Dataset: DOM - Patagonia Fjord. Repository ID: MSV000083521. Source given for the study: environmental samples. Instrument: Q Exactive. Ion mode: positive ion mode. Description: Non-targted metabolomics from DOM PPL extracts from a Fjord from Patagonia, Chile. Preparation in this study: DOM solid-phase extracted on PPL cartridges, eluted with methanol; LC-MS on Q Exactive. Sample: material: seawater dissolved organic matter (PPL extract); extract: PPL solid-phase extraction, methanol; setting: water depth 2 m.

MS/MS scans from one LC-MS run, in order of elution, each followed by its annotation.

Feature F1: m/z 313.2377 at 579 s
83.0857 = 21 C6H11+
95.0856 = 29 C7H11+
107.0856 = 16 C8H11+
109.1012 = 100 C8H13+
123.1168 = 32 C9H15+ (C9H18O4 lost)
135.1168 = 16 C10H15+ (C8H18O4 lost)
143.1067 = 15 C8H15O2+ (C10H18O2 lost)
149.1326 = 22 C11H17+ (C7H16O4 lost)
151.1482 = 18 C11H19+ (C7H14O4 lost)
231.2109 = 23 C17H27+ (CH6O4 lost)
-> Composition C18H33O4+; not identified further.

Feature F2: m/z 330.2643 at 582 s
83.0857 = 22 C6H11+
95.0855 = 29 C7H11+
109.1012 = 100 C8H13+
123.1168 = 36 C9H15+
149.1325 = 22 C11H17+ (C7H19NO4 lost)
151.1481 = 25 C11H19+ (C7H17NO4 lost)
171.1016 = 21 C9H15O3+ (C9H21NO lost)
231.2107 = 31 C17H27+ (CH9NO4 lost)
295.2261 = 28 C18H31O3+ (H2O + NH3 lost)
313.2370 = 21 C18H33O4+ (NH3 lost)
-> Ion C18H36NO4+, likely [M+NH4]+ of C18H32O4; structure open.

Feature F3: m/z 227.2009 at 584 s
95.0855 = 96 C7H11+ (C7H16O2 lost)
107.0855 = 52 C8H11+ (C6H16O2 lost)
109.1011 = 100 C8H13+ (C6H14O2 lost)
121.1011 = 65
123.1167 = 44 C9H15+ (C5H12O2 lost)
135.1167 = 90
149.1324 = 92 C11H17+ (C3H10O2 lost)
151.1480 = 87 C11H19+ (C3H8O2 lost)
153.1272 = 49 C10H17O+ (C4H10O lost)
191.1792 = 61 C14H23+ (2 H2O lost)
-> Composition C14H27O2+; not identified further.

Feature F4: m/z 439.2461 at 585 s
81.0701 = 12 C6H9+
85.1014 = 9 C6H13+
93.0700 = 7 C7H9+
95.0856 = 17 C7H11+
98.9842 = 15 H4O4P+
109.1013 = 10 C8H13+
155.0105 = 51 C3H8O5P+
211.2059 = 7 C14H27O+
285.2426 = 100 C17H33O3+ (C3H7O5P lost)
421.2350 = 11 C20H38O7P+ (H2O lost)
-> Composition C20H40O8P+; not identified further. Class: Glycerophospholipids.

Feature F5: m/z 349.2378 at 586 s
119.0856 = 32 C9H11+
131.0856 = 36 C10H11+
145.1012 = 37 C11H13+
159.1169 = 33 C12H15+ (C9H18O4 lost)
173.1325 = 44 C13H17+ (C8H16O4 lost)
215.1796 = 100 C16H23+ (C5H10O4 lost)
229.1952 = 52 C17H25+ (C4H8O4 lost)
239.1796 = 58 C18H23+ (C3H10O4 lost)
257.1901 = 95 C18H25O+ (C3H8O3 lost)
349.2378 = 47 C21H33O4+ precursor
-> Composition C21H33O4+; not identified further.

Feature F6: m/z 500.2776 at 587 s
81.0701 = 53 C6H9+
93.0701 = 58 C7H9+
95.0856 = 66 C7H11+
105.0699 = 56 C8H9+
107.0855 = 53 C8H11+
119.0855 = 43 C9H11+
125.0000 = 45
133.1012 = 43 C10H13+
311.2583 = 79 C19H35O3+ (C6H8NO4P lost)
359.2587 = 100 C23H35O3+ (C2H8NO4P lost)
-> [M+H]+ of LPE 20:5, C25H42NO7P (rule-based lipid annotation).

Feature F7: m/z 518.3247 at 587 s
86.0966 = 20 C5H12N+
95.0856 = 3
104.1071 = 66 C5H14NO+
107.0856 = 2
123.0804 = 2
124.9999 = 9 C2H6O4P+
184.0734 = 100 C5H15NO4P+
500.3134 = 5 C26H47NO6P+ (H2O lost)
518.3241 = 13 C26H49NO7P+ precursor
-> [M+H]+ of LPC 18:3, C26H48NO7P (rule-based lipid annotation).

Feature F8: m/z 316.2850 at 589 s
81.0701 = 2 C6H9+
83.0856 = 4 C6H11+
85.1013 = 4 C6H13+
88.0758 = 11 C4H10NO+
99.0441 = 3 C5H7O2+
116.0706 = 6 C5H10NO2+
123.1168 = 6 C9H15+ (C9H23NO3 lost)
134.0811 = 37 C5H12NO3+ (C13H26 lost)
256.2635 = 12 C16H34NO+ (C2H4O2 lost)
316.2847 = 100 C18H38NO3+ precursor
-> Composition C18H38NO3+; not identified further.

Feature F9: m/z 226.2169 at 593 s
83.0857 = 5 C6H11+ (C8H17NO lost)
86.0602 = 2
102.0914 = 2
126.1278 = 2
144.1383 = 83 C8H18NO+ (C6H10 lost)
198.1853 = 23 C12H24NO+ (C2H4 lost)
226.2167 = 100 C14H28NO+ precursor
-> Composition C14H28NO+; not identified further.

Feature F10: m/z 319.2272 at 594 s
97.0649 = 11 C6H9O+
107.0856 = 10 C8H11+
109.0649 = 5 C7H9O+
109.1013 = 7 C8H13+
121.1012 = 7
123.0805 = 5
233.1538 = 32 C15H21O2+ (C5H10O lost)
261.1851 = 100 C17H25O2+ (C3H6O lost)
301.2165 = 12 C20H29O2+ (H2O lost)
319.2268 = 18 C20H31O3+ precursor
-> Composition C20H31O3+; not identified further.

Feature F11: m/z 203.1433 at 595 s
79.0544 = 7 C6H7+ (C8H12O lost)
81.0700 = 22 C6H9+ (C8H10O lost)
83.0493 = 15 C5H7O+ (C9H12 lost)
119.0855 = 6 C9H11+ (C5H8O lost)
121.1011 = 10
133.1011 = 4 C10H13+ (C4H6O lost)
147.0804 = 9 C10H11O+ (C4H8 lost)
161.0961 = 17 C11H13O+ (C3H6 lost)
185.1325 = 5 C14H17+ (H2O lost)
203.1431 = 100 C14H19O+ precursor
-> Composition C14H19O+; not identified further.

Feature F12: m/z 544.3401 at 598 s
86.0966 = 17 C5H12N+
104.1070 = 57 C5H14NO+
124.9999 = 7 C2H6O4P+
184.0734 = 100 C5H15NO4P+
526.3292 = 6 C28H49NO6P+ (H2O lost)
544.3403 = 13 C28H51NO7P+ precursor
-> [M+H]+ of LPC 20:4, C28H50NO7P (rule-based lipid annotation).

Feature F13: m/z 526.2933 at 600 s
79.0545 = 26 C6H7+
81.0701 = 25 C6H9+
91.0543 = 32 C7H7+
93.0700 = 34 C7H9+
95.0856 = 23 C7H11+
105.0699 = 26 C8H9+
119.0856 = 23 C9H11+
131.0855 = 23 C10H11+
133.1012 = 22 C10H13+
385.2737 = 100 C25H37O3+ (C2H8NO4P lost)
-> Composition C27H45NO7P+; not identified further. Class: Glycerophospholipids.

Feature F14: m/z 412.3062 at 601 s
81.0701 = 12 C6H9+
83.0857 = 13 C6H11+
95.0856 = 33 C7H11+
109.1012 = 25 C8H13+
121.1011 = 12
167.1067 = 13 C10H15O2+
175.1482 = 49 C13H19+
193.1587 = 35 C13H21O+
211.1693 = 19 C13H23O2+
228.1960 = 100 C13H26NO2+ (C10H16O3 lost)
-> Tentative composition C23H42NO5+.

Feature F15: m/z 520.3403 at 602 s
86.0965 = 20 C5H12N+
104.1069 = 82 C5H14NO+
124.9998 = 9 C2H6O4P+
184.0732 = 100 C5H15NO4P+
236.1492 = 3
502.3292 = 6 C26H49NO6P+ (H2O lost)
-> LPC 18:2, C26H50NO7P, [M+H]+; lysophosphatidylcholine by its class-specific fragments.

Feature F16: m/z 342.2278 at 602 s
109.0649 = 30 C7H9O+
149.0962 = 34 C10H13O+ (C8H19NO4 lost)
191.1066 = 22
229.1589 = 42 C16H21O+ (C2H11NO4 lost)
247.1694 = 31 C16H23O2+ (C2H9NO3 lost)
275.1643 = 81 C17H23O3+ (CH9NO2 lost)
279.1957 = 100 C17H27O3+ (CH5NO2 lost)
293.1748 = 54 C17H25O4+ (CH7NO lost)
311.1855 = 24 C17H27O5+ (CH5N lost)
325.2014 = 43 C18H29O5+ (NH3 lost)
-> Ion C18H32NO5+, likely [M+NH4]+ of C18H28O5; structure open.

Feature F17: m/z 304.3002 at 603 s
85.1013 = 3 C6H13+
91.0543 = 55 C7H7+
95.0856 = 2 C7H11+
120.0556 = 2
121.1012 = 1
134.0964 = 2
136.1121 = 45 C9H14N+ (C12H24 lost)
212.2373 = 12 C14H30N+ (C7H8 lost)
304.3000 = 100 C21H38N+ precursor
-> Composition C21H38N+; not identified further.

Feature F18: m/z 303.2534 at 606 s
81.0700 = 50 C6H9+
83.0857 = 19 C6H11+
85.1013 = 62 C6H13+
95.0855 = 96 C7H11+
97.1012 = 25 C7H13+
109.1012 = 50 C8H13+ (C9H22O4 lost)
123.1168 = 24 C9H15+ (C8H20O4 lost)
205.1223 = 19
211.2056 = 45 C14H27O+ (C3H8O3 lost)
285.2426 = 100 C17H33O3+ (H2O lost)
-> [M+H]+ of C17H34O4. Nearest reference: MG 14:0; the fit is partial. The spectrum gives chain length, not branching or attachment site.

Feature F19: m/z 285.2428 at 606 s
81.0700 = 26 C6H9+
83.0856 = 14 C6H11+
85.0649 = 42 C5H9O+
85.1013 = 20 C6H13+
95.0855 = 46 C7H11+ (C10H22O3 lost)
109.1012 = 31 C8H13+ (C9H20O3 lost)
133.1011 = 14 C10H13+ (C7H20O3 lost)
225.1275 = 19
267.2108 = 17
285.2427 = 100 C17H33O3+ precursor
-> Composition C17H33O3+; not identified further.

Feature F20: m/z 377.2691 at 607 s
81.0701 = 37 C6H9+
95.0856 = 33 C7H11+
109.0649 = 56 C7H9O+
121.1012 = 35
131.0855 = 36 C10H11+
145.1012 = 33 C11H13+
201.1638 = 43 C15H21+ (C8H16O4 lost)
267.2108 = 78 C20H27+ (C3H10O4 lost)
285.2213 = 100 C20H29O+ (C3H8O3 lost)
377.2691 = 93 C23H37O4+ precursor
-> Composition C23H37O4+; not identified further.

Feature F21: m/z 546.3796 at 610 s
81.0701 = 3 C6H9+
91.0542 = 3 C7H7+
93.0700 = 3 C7H9+
100.1122 = 8 C6H14N+
104.1072 = 5
144.1021 = 6 C7H14NO2+
162.1127 = 3 C7H16NO3+
184.0735 = 11
236.1496 = 13 C10H22NO5+
546.3787 = 100 C32H52NO6+ precursor
-> Fragments are those of a lyso-DGTS or lyso-DGTA betaine lipid. Mass fits LDGTS 22:6, C32H51NO6, as [M+H]+. The chain is known only by its carbons and double bonds.

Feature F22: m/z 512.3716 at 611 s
86.0966 = 11 C5H12N+
104.1070 = 100 C5H14NO+
124.9999 = 6 C2H6O4P+
184.0734 = 18 C5H15NO4P+
512.3712 = 24 C25H55NO7P+ precursor
-> Composition C25H55NO7P+; not identified further.

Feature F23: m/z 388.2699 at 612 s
109.1013 = 21 C8H13+
121.1013 = 41
123.0805 = 20
139.1118 = 20 C9H15O+
149.0963 = 28 C10H13O+
155.1068 = 19 C9H15O2+
167.1068 = 100 C10H15O2+
173.1174 = 45 C9H17O3+
185.1173 = 32 C10H17O3+
187.1330 = 39 C10H19O3+
-> Ion C20H38NO6+, likely [M+NH4]+ of C20H34O6; structure open.

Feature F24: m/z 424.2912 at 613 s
85.0650 = 18 C5H9O+
87.0442 = 9 C4H7O2+
89.0599 = 16 C4H9O2+
97.0649 = 45 C6H9O+
99.0442 = 100 C5H7O2+
101.0599 = 11 C5H9O2+
109.0650 = 9 C7H9O+
111.0805 = 14 C7H11O+
113.0598 = 19 C6H9O2+
123.0805 = 11
-> Ion C20H42NO8+, likely [M+NH4]+ of C20H38O8; structure open.

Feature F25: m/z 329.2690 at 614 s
81.0701 = 75 C6H9+
83.0857 = 58 C6H11+
95.0856 = 66 C7H11+
97.1013 = 43 C7H13+
107.0856 = 41 C8H11+
121.1013 = 100
135.1169 = 76 C10H15+ (C9H22O4 lost)
219.2110 = 87 C16H27+ (C3H10O4 lost)
237.2215 = 75 C16H29O+ (C3H8O3 lost)
311.2582 = 65 C19H35O3+ (H2O lost)
-> Composition C19H37O4+; not identified further. Class: Glycerolipids.

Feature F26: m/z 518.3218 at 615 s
86.0966 = 14 C5H12N+
104.1071 = 100 C5H14NO+
146.9819 = 18 C2H5NaO4P+
313.2740 = 12 C19H37O3+
459.2487 = 69 C21H41NaO7P+ (C3H9N lost)
518.3209 = 19 C24H50NNaO7P+ precursor
-> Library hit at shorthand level: LPC 16:0 | C24H50NO7P | [M+Na]+.

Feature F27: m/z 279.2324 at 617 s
95.0856 = 27 C7H11+ (C11H20O2 lost)
107.0856 = 29 C8H11+ (C10H20O2 lost)
109.1013 = 33 C8H13+ (C10H18O2 lost)
121.1013 = 24
137.0963 = 27 C9H13O+ (C9H18O lost)
149.0235 = 24
151.1118 = 28 C10H15O+ (C8H16O lost)
219.1746 = 100 C15H23O+ (C3H8O lost)
247.1696 = 38
279.2321 = 30 C18H31O2+ precursor
-> Composition C18H31O2+; not identified further.

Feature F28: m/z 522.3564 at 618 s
86.0966 = 11 C5H12N+
95.0857 = 2
104.1070 = 15 C5H14NO+
124.9999 = 5 C2H6O4P+
184.0735 = 100 C5H15NO4P+
236.1495 = 11
504.3683 = 4
-> [M+H]+ of LPC 18:1, C26H52NO7P (rule-based lipid annotation).

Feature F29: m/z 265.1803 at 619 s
105.0700 = 17 C8H9+ (C8H16O3 lost)
109.1013 = 16 C8H13+ (C8H12O3 lost)
123.1169 = 18 C9H15+ (C7H10O3 lost)
147.1169 = 16 C11H15+ (C5H10O3 lost)
149.1327 = 15
191.1068 = 23 C12H15O2+ (C4H10O lost)
191.1431 = 36 C13H19O+ (C3H6O2 lost)
205.1590 = 21 C14H21O+ (C2H4O2 lost)
233.1538 = 43
265.1798 = 100 C16H25O3+ precursor
-> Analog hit: Walleminone | C=C1CC(O)C(O)C(C)C(=O)CC2C1CC2(C)C | [M+H-H2O]+ | delta +30.0106 | +CH2O. That gives C16H25O3+. Treat the relationship as a lead only.

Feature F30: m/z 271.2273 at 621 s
81.0701 = 85 C6H9+ (C10H22O3 lost)
83.0857 = 75 C6H11+ (C10H20O3 lost)
95.0856 = 83 C7H11+ (C9H20O3 lost)
97.1012 = 62 C7H13+ (C9H18O3 lost)
99.0805 = 100 C6H11O+ (C10H20O2 lost)
109.1012 = 58 C8H13+ (C8H18O3 lost)
121.1012 = 56
217.1952 = 47 C16H25+ (3 H2O lost)
239.1066 = 59
271.2272 = 73 C16H31O3+ precursor
-> Ion C16H31O3+, likely [M+H]+ of C16H30O3; structure open.

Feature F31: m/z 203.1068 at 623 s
105.0700 = 4
133.1012 = 4 C10H13+ (C3H2O2 lost)
147.0805 = 2
161.0962 = 100 C11H13O+ (C2H2O lost)
175.1118 = 19 C12H15O+ (CO lost)
203.1067 = 51 C13H15O2+ precursor
-> Composition C13H15O2+; not identified further.

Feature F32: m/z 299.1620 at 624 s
81.0701 = 5 C6H9+
83.0857 = 7 C6H11+
95.0856 = 6 C7H11+
97.1013 = 7 C7H13+
107.0857 = 3 C8H11+ (C9H13NaO3 lost)
109.1013 = 6 C8H13+ (C9H11NaO3 lost)
111.1170 = 4 C8H15+ (C9H9NaO3 lost)
121.1013 = 3
123.1168 = 5 C9H15+ (C8H9NaO3 lost)
299.1626 = 100 C17H24NaO3+ precursor
-> Ion C17H24NaO3+, likely [M+Na]+ of C17H24O3; structure open.

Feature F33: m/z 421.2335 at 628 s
95.0857 = 2
107.0857 = 2
109.1013 = 2
123.0807 = 2
146.9819 = 26 C2H5NaO4P+
203.0445 = 6 C6H13NaO4P+
221.0553 = 10 C6H15NaO5P+
321.1441 = 29 C12H27NaO6P+ (C6H12O lost)
341.2667 = 26
421.2325 = 100 C18H39NaO7P+ precursor
-> Level 3: C18H39O7P | [M+Na]+ | Tri(butoxyethyl)phosphate or isomer | CCCCOCCOP(=O)(OCCOCCCC)OCCOCCCC

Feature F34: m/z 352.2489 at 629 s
83.0856 = 26 C6H11+
109.1012 = 29 C8H13+
121.1013 = 27
123.0805 = 28
154.0863 = 71 C8H12NO2+ (C12H22O2 lost)
169.0862 = 47 C9H13O3+ (C11H21NO lost)
197.0809 = 65 C10H13O4+ (C10H21N lost)
306.2432 = 46 C19H32NO2+ (CH2O2 lost)
334.2385 = 100 C20H32NO3+ (H2O lost)
352.2501 = 98 C20H34NO4+ precursor
-> Composition C20H34NO4+; not identified further.

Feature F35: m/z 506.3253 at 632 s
81.0702 = 23 C6H9+
89.0599 = 17
95.0857 = 30 C7H11+
97.0649 = 15 C6H9O+
109.1013 = 18 C8H13+
165.1277 = 23 C11H17O+
176.9497 = 15
273.2580 = 16 C20H33+
334.3106 = 23 C22H40NO+ (C3H9O6P lost)
365.3055 = 100 C23H41O3+ (C2H8NO4P lost)
-> [M+H]+ of LPE 20:2, C25H48NO7P (rule-based lipid annotation).

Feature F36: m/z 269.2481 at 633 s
83.0858 = 29 C6H11+ (C11H22O2 lost)
95.0857 = 39 C7H11+ (C10H22O2 lost)
109.1013 = 100 C8H13+ (C9H20O2 lost)
111.1169 = 24 C8H15+ (C9H18O2 lost)
121.1013 = 26
123.1169 = 73 C9H15+ (C8H18O2 lost)
127.1119 = 24 C8H15O+ (C9H18O lost)
137.1326 = 43 C10H17+ (C7H16O2 lost)
149.1327 = 26
191.1796 = 27 C14H23+ (C3H10O2 lost)
-> Ion C17H33O2+, likely [M+H]+ of C17H32O2; structure open.

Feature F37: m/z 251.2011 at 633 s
105.0700 = 39 C8H9+ (C8H18O2 lost)
119.0857 = 44 C9H11+ (C7H16O2 lost)
133.1013 = 34 C10H13+ (C6H14O2 lost)
145.1013 = 31
159.1171 = 65
161.1327 = 57 C12H17+ (C4H10O2 lost)
163.1119 = 26 C11H15O+ (C5H12O lost)
175.1483 = 100 C13H19+ (C3H8O2 lost)
201.1639 = 67 C15H21+ (CH6O2 lost)
219.1747 = 87 C15H23O+ (CH4O lost)
-> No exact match. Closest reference: 5-hydroxyculmorin, CC1(C)C(O)CCC2(C)C3C(O)CC2(C)C(O)C31 ([M+H-H2O]+ 237.1849), shifted by +14.0157 (+CH2). That gives C16H27O2+. Reads as one more CH2 (methylated form or homolog). The formula is firmer than the structure.

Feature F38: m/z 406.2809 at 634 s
121.1013 = 12
129.0184 = 94 C5H5O4+
137.0962 = 28 C9H13O+
185.0811 = 100 C9H13O4+
191.1069 = 18 C12H15O2+
209.1174 = 16 C12H17O3+ (C8H23NO4 lost)
245.1387 = 22 C12H21O5+ (C8H19NO2 lost)
251.0071 = 30
259.1542 = 36 C13H23O5+ (C7H17NO2 lost)
389.1117 = 14
-> Ion C20H40NO7+, likely [M+NH4]+ of C20H36O7; structure open.
